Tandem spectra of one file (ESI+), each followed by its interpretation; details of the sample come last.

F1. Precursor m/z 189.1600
84.081: 79 = C5H10N+; 85.065: 70 = C5H9O+; 86.060: 4 = C4H8NO+; 86.097: 10 = C5H12N+; 87.064: 4; 102.092: 20 = C5H12NO+; 112.076: 3; 126.092: 48 = C7H12NO+; 132.102: 4; 143.118: 6 = C7H15N2O+; 144.102: 100 = C7H14NO2+
Annotation: Ion formula C9H21N2O2+; adduct and structure open. Retention time: 0.6 min.

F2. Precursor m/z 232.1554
85.029: 100 = C4H5O2+; 144.066: 3; 173.081: 20 = C8H13O4+; 232.155: 41 = C11H22NO4+ (precursor)
Annotation: acylcarnitine; CAR 4:0; C11H21NO4; [M+H]+. Retention time: 0.6 min.

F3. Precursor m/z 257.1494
82.065: 6 = C5H8N+; 83.049: 3; 83.061: 4; 84.045: 5 = C4H6NO+; 88.076: 5 = C4H10NO+; 98.060: 4; 109.076: 6 = C6H9N2+; 110.060: 19 = C6H8NO+; 112.076: 3; 112.087: 9; 125.071: 43 = C6H9N2O+; 127.087: 11 = C6H11N2O+; 128.071: 5 = C6H10NO2+; 138.092: 7 = C8H12NO+; 151.087: 36 = C8H11N2O+; 152.071: 6 = C8H10NO2+; 152.107: 6 = C9H14NO+; 169.097: 26 = C8H13N2O2+; 180.102: 14 = C10H14NO2+; 195.113: 8 = C10H15N2O2+; 197.129: 14 = C10H17N2O2+; 198.113: 3; 211.159: 4; 214.155: 7; 221.129: 3; 239.139: 100 = C12H19N2O3+; 240.135: 4
Annotation: Ion formula C12H21N2O4+; adduct and structure open. This ion alone may not settle the call. Retention time: 0.7 min.

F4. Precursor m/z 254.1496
125.071: 3; 167.118: 7 = C9H15N2O+; 194.129: 12 = C10H16N3O+; 195.113: 100 = C10H15N2O2+; 212.140: 8 = C10H18N3O2+; 254.152: 30 = C12H20N3O3+ (precursor)
Annotation: C12H20N3O3+; most likely C12H19N3O3 as [M+H]+. No structure assigned. Likely class: Carboxylic acids and derivatives. Retention time: 0.7 min.
Structure candidates for C12H19N3O3 [M+H]+, most likely first: CC(=O)NCCCC1NC(=O)C2CCCN2C1=O (in silico) 0.22; none of these 0.78

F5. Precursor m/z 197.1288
80.050: 1 = C5H6N+; 82.066: 1; 83.061: 2 = C4H7N2+; 84.044: 1; 84.064: 1; 84.081: 3 = C5H10N+; 85.048: 1; 86.097: 5 = C5H12N+; 87.044: 6 = C4H7O2+; 87.100: 2; 97.029: 2 = C5H5O2+; 97.076: 8 = C5H9N2+; 99.092: 1 = C5H11N2+; 100.076: 8 = C5H10NO+; 101.060: 2 = C5H9O2+; 105.045: 1; 109.089: 1; 111.092: 19 = C6H11N2+; 127.087: 4 = C6H11N2O+; 134.096: 21 = C9H12N+; 136.112: 3 = C9H14N+; 137.061: 1 = C8H9O2+; 137.080: 1; 150.092: 1 = C9H12NO+; 151.087: 2 = C8H11N2O+; 161.108: 10 = C10H13N2+; 162.092: 1 = C10H12NO+; 169.134: 2 = C9H17N2O+; 169.980: 1; 173.096: 1; 173.981: 1; 179.082: 3; 179.119: 2 = C10H15N2O+; 180.103: 1 = C10H14NO2+; 197.129: 100 = C10H17N2O2+ (precursor)
Annotation: Ion formula C10H17N2O2+; adduct and structure open. Retention time: 0.7 min.

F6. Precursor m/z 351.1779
84.081: 4; 86.097: 9 = C5H12N+; 88.039: 4; 108.044: 6 = C6H6NO+; 128.107: 3; 132.102: 9 = C6H14NO2+; 143.118: 9 = C7H15N2O+; 169.134: 7 = C9H17N2O+; 189.124: 8 = C8H17N2O3+; 208.097: 4; 215.139: 7 = C10H19N2O3+; 221.128: 17 = C12H17N2O2+; 255.134: 6 = C12H19N2O4+; 267.134: 100 = C13H19N2O4+; 297.145: 22 = C14H21N2O5+; 315.154: 15 = C14H23N2O6+; 333.164: 4
Annotation: C14H27N2O8+; most likely C14H26N2O8 as [M+H]+. No structure assigned. Likely class: Carboxylic acids and derivatives. Retention time: 0.7 min.

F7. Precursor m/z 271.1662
82.065: 7 = C5H8N+; 83.049: 5 = C5H7O+; 83.061: 7 = C4H7N2+; 84.045: 9 = C4H6NO+; 86.097: 3; 98.060: 4 = C5H8NO+; 102.091: 16 = C5H12NO+; 109.076: 11 = C6H9N2+; 110.060: 29 = C6H8NO+; 111.044: 5 = C6H7O2+; 112.076: 4; 125.071: 78 = C6H9N2O+; 127.087: 14 = C6H11N2O+; 128.071: 10 = C6H10NO2+; 128.081: 5; 128.107: 5 = C7H14NO+; 151.087: 100 = C8H11N2O+; 152.071: 12 = C8H10NO2+; 154.085: 4; 156.077: 4; 169.097: 49 = C8H13N2O2+; 182.081: 9 = C9H12NO3+; 184.153: 7; 194.118: 5 = C11H16NO2+; 200.092: 12 = C9H14NO4+; 209.129: 7 = C11H17N2O2+; 211.107: 7 = C10H15N2O3+; 211.144: 11 = C11H19N2O2+; 212.148: 31; 225.043: 5; 243.055: 10; 253.119: 6; 253.155: 39 = C13H21N2O3+; 254.169: 4; 261.066: 5; 271.166: 16 = C13H23N2O4+ (precursor)
Annotation: Ion formula C13H23N2O4+; adduct and structure open. Retention time: 0.7 min.

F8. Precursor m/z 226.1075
86.097: 4 = C5H12N+; 96.045: 4 = C5H6NO+; 126.055: 4 = C6H8NO2+; 150.092: 18 = C9H12NO+; 153.102: 3; 162.007: 3; 162.092: 3; 181.134: 13; 182.118: 3; 208.097: 79 = C11H14NO3+; 209.129: 5; 226.108: 100 = C11H16NO4+ (precursor)
Annotation: Ion formula C11H16NO4+; adduct and structure open. Retention time: 0.8 min.

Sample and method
Sample origin: Bacillus subtilis
Mass spectrometer: Q Exactive
Study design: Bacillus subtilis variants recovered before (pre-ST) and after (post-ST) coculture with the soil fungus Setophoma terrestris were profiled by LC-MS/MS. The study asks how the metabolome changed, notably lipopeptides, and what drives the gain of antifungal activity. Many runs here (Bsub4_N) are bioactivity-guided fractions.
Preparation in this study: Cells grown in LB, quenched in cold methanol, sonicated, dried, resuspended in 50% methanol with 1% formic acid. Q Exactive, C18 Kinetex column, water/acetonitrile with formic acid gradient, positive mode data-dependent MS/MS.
Data set: Bacillus-Fungus interaction IV
Tags: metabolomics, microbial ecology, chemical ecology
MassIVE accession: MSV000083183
